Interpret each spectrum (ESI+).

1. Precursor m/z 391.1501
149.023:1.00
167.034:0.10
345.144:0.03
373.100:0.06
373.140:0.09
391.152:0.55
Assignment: No annotation. RT 2.1 min.

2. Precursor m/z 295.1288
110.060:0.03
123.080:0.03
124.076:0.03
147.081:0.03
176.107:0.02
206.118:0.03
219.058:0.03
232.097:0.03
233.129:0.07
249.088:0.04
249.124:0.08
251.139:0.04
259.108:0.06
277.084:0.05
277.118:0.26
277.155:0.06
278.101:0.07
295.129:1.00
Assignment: Ion formula C14H19N2O5+; adduct and structure open. Confidence 1.00. RT 1.9 min.

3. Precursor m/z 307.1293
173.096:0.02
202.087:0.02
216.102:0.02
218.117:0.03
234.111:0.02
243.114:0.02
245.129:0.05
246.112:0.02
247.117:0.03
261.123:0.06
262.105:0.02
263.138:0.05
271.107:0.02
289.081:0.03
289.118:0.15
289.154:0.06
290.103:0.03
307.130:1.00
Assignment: Ion formula C15H19N2O5+; adduct and structure open. Confidence 1.00. RT 1.9 min.

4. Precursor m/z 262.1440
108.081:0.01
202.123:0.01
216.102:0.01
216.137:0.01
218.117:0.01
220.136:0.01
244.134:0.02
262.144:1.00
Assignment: Ion formula C15H20NO3+; adduct and structure open. Confidence 1.00. RT 1.7 min.

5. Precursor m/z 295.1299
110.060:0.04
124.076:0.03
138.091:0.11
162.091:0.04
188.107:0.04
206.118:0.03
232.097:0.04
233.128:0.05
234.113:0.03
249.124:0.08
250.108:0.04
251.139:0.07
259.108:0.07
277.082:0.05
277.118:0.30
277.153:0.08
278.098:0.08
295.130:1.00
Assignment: Fragments: 277.118 C14H17N2O4+, 249.124 C13H17N2O3+, 138.091 C8H12NO+. Ion formula C14H19N2O5+; adduct and structure open. Confidence 1.00. RT 2.0 min.

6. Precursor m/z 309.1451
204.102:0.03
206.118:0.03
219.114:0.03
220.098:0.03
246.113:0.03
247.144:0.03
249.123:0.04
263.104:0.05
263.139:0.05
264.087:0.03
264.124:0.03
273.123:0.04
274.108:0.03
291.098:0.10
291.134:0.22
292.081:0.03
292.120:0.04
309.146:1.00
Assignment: Ion formula C15H21N2O5+; adduct and structure open. Confidence 0.99. RT 2.1 min.

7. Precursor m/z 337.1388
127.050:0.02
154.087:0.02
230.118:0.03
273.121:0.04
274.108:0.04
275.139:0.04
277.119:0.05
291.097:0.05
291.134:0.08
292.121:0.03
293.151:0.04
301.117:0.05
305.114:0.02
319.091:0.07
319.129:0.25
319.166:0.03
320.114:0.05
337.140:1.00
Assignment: Fragment formulas: 319.129 C16H19N2O5+, 291.134 C15H19N2O4+, 291.097 C14H15N2O5+. Ion formula C16H21N2O6+; adduct and structure open. Confidence 1.00. RT 2.0 min.

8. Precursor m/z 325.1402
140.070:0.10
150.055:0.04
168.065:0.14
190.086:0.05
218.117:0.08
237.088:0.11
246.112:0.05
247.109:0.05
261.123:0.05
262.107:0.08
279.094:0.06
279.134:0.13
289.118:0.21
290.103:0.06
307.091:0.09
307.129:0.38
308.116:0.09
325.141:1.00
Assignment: Ion formula C15H21N2O6+; adduct and structure open. Confidence 0.99. RT 1.8 min.

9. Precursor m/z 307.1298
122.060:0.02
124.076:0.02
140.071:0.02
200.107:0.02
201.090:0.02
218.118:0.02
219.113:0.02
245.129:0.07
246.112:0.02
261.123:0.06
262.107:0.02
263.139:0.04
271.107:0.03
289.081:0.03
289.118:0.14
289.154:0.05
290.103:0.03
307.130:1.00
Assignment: Main product ions: 290.103 C15H16NO5+, 289.118 C15H17N2O4+, 271.107 C15H15N2O3+, 263.139 C14H19N2O3+, 261.123 C14H17N2O3+, 245.129 C14H17N2O2+. Ion formula C15H19N2O5+; adduct and structure open. Confidence 1.00. RT 2.0 min.

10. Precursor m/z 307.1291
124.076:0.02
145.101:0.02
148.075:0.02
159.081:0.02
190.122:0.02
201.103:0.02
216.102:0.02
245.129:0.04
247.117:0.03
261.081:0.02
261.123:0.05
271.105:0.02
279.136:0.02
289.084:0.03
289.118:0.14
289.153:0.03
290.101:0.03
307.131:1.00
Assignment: Assigned ions: 289.118 C15H17N2O4+, 261.123 C14H17N2O3+, 245.129 C14H17N2O2+, 216.102 C13H14NO2+, 148.075 C9H10NO+, 145.101 C11H13+. Ion formula C15H19N2O5+; adduct and structure open. Confidence 0.93. RT 1.8 min.

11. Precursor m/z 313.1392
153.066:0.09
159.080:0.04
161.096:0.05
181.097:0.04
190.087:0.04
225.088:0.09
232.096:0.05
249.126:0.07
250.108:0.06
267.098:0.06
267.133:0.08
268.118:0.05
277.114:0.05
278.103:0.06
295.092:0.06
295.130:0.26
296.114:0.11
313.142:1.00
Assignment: Unknown. RT 2.1 min.

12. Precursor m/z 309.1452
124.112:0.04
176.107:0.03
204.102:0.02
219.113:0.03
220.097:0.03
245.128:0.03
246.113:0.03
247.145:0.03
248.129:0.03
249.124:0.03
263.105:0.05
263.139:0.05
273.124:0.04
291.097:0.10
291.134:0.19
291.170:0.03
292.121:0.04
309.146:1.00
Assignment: Ion formula C15H21N2O5+; adduct and structure open. Confidence 0.99. RT 2.0 min.

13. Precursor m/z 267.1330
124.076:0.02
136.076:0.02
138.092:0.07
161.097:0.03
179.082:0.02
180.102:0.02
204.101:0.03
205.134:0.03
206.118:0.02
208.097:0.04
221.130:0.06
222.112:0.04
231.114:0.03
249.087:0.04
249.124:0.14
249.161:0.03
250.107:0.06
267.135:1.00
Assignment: Ion formula C13H19N2O4+; adduct and structure open. Confidence 0.97. RT 2.0 min.

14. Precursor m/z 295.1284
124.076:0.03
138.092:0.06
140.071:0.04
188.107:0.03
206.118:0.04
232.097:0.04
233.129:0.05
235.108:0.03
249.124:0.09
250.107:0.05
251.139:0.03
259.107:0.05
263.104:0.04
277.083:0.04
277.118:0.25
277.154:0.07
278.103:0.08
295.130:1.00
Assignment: Ion formula C14H19N2O5+; adduct and structure open. Confidence 1.00. RT 2.1 min.

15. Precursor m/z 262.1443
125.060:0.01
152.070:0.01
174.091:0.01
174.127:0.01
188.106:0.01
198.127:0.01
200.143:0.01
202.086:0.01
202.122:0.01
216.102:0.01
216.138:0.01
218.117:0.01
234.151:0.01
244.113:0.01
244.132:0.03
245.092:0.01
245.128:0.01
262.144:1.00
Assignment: C15H20NO3+; most likely C15H19NO3 as [M+H]+. No structure assigned. Confidence 0.81. RT 2.1 min.

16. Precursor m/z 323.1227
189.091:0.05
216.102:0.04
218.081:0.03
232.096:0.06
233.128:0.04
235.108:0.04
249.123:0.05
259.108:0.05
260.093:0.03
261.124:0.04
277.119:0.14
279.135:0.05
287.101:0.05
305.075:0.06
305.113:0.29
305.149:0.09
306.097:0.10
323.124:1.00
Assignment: Fragments: 306.097 C15H16NO6+, 305.113 C15H17N2O5+, 287.101 C15H15N2O4+, 279.135 C14H19N2O4+, 277.119 C14H17N2O4+, 232.096 C13H14NO3+. Ion formula C15H19N2O6+; adduct and structure open. Confidence 0.99. RT 1.7 min.

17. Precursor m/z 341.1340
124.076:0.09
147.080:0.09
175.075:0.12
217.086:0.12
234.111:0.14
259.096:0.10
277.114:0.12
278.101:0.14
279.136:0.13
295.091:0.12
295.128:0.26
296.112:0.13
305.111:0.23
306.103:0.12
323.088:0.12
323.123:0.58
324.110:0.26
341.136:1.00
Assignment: Fragment formulas: 323.123 C15H19N2O6+, 295.128 C14H19N2O5+, 278.101 C14H16NO5+. Ion formula C15H21N2O7+; adduct and structure open. Confidence 0.95. RT 1.7 min.

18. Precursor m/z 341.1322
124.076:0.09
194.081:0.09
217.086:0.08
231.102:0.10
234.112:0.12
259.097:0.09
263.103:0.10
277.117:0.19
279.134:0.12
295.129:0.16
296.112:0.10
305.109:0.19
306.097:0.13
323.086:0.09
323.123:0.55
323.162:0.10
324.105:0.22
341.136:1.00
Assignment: Ion formula C15H21N2O7+; adduct and structure open. Confidence 0.95. RT 2.0 min.

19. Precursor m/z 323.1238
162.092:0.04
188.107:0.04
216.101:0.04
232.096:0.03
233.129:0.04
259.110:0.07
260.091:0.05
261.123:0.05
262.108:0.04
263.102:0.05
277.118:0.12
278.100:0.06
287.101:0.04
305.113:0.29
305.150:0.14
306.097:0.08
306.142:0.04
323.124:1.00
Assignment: Ion formula C15H19N2O6+; adduct and structure open. Confidence 0.99. RT 2.0 min.

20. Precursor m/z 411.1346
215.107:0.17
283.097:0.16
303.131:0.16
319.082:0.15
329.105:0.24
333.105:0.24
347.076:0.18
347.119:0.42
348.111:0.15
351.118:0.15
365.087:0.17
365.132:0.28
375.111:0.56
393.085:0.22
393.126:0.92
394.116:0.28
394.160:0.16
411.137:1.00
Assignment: Best formula C19H20F2N2O6 as [M+H]+; not identified further. RT 2.1 min.

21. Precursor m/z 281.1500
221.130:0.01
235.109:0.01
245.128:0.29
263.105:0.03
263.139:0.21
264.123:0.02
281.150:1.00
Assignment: Ion formula C14H21N2O4+; adduct and structure open. Confidence 0.99. RT 2.0 min.
Possible structures for C14H20N2O4 [M+H]+ (probability): NCCCC(NC(Cc1ccccc1)C(=O)O)C(=O)O 16%; 2,5-bis(propylamino)terephthalic acid, CCCNc1cc(C(=O)O)c(NCCC)cc1C(=O)O 9%; other 75%

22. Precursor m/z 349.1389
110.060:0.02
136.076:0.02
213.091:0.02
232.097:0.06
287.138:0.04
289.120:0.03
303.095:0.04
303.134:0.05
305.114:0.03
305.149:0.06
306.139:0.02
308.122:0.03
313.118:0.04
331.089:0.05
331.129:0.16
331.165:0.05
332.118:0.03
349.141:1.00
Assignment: Fragments: 331.129 C17H19N2O5+, 305.149 C16H21N2O4+, 303.134 C16H19N2O4+, 232.097 C13H14NO3+. Ion formula C17H21N2O6+; adduct and structure open. Confidence 0.98. RT 2.0 min.

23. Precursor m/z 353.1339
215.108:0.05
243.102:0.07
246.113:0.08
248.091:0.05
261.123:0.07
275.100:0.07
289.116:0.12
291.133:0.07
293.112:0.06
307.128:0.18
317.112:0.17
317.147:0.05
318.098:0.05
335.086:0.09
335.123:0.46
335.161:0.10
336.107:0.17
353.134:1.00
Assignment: Best ion formula, uncertain: C16H21N2O7+. Confidence 0.60. RT 1.9 min.

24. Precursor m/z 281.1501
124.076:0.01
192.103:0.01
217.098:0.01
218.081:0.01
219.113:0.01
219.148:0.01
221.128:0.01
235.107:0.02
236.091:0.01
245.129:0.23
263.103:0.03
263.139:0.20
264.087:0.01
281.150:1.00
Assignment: Assigned ions: 263.139 C14H19N2O3+, 245.129 C14H17N2O2+. Ion formula C14H21N2O4+; adduct and structure open. Confidence 0.99. RT 1.9 min.
Possible structures for C14H20N2O4 [M+H]+ (probability): NCCCC(NC(Cc1ccccc1)C(=O)O)C(=O)O 16%; 2,5-bis(propylamino)terephthalic acid, CCCNc1cc(C(=O)O)c(NCCC)cc1C(=O)O 9%; other 75%

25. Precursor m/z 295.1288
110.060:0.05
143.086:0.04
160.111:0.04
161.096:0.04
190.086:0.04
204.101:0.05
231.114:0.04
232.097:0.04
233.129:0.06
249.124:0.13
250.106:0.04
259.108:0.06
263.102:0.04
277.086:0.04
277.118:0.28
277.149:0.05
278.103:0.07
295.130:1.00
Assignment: Fragments: 278.103 C14H16NO5+, 277.118 C14H17N2O4+, 259.108 C14H15N2O3+, 249.124 C13H17N2O3+, 233.129 C13H17N2O2+, 110.060 C6H8NO+. Ion formula C14H19N2O5+; adduct and structure open. Confidence 1.00. RT 1.7 min.

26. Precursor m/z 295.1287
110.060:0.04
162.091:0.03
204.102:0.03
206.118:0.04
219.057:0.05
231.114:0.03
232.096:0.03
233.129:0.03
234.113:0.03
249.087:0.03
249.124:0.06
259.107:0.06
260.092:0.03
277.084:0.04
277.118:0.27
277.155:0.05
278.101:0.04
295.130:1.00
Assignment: Peaks explained: 277.118 C14H17N2O4+, 259.107 C14H15N2O3+, 249.124 C13H17N2O3+. Ion formula C14H19N2O5+; adduct and structure open. Confidence 1.00. RT 1.8 min.

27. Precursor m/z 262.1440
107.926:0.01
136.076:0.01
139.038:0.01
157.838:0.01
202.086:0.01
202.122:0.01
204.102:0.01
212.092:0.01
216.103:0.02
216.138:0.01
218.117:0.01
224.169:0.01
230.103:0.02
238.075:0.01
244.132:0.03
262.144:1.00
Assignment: Fragment formulas: 244.132 C15H18NO2+, 218.117 C13H16NO2+, 216.138 C14H18NO+, 202.122 C13H16NO+, 202.086 C12H12NO2+, 136.076 C8H10NO+. Ion formula C15H20NO3+; adduct and structure open. Confidence 0.92. RT 1.7 min.

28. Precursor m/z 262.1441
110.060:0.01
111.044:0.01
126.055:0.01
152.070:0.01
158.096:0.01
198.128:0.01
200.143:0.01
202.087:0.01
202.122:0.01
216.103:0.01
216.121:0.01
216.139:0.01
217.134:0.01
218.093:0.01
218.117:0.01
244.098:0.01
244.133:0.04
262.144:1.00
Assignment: Fragments: 244.133 C15H18NO2+, 216.139 C14H18NO+. Ion formula C15H20NO3+; adduct and structure open. Confidence 1.00. RT 1.9 min.

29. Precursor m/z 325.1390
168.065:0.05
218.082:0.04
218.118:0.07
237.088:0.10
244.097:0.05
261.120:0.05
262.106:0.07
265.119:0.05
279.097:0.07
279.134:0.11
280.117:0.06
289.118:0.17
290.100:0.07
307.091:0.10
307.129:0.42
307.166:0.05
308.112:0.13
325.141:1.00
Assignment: Fragment formulas: 308.112 C15H18NO6+, 307.129 C15H19N2O5+, 289.118 C15H17N2O4+, 279.134 C14H19N2O4+. Ion formula C15H21N2O6+; adduct and structure open. Confidence 0.99. RT 1.9 min.

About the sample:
Source given for the study: environmental samples
Acquired on: Q Exactive
Preparation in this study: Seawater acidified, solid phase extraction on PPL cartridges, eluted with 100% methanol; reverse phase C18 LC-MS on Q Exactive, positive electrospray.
Extract: solid phase extraction (PPL), methanol
Method: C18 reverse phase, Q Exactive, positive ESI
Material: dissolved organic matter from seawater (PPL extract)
Title: Lab ETNP 2017 and 2018
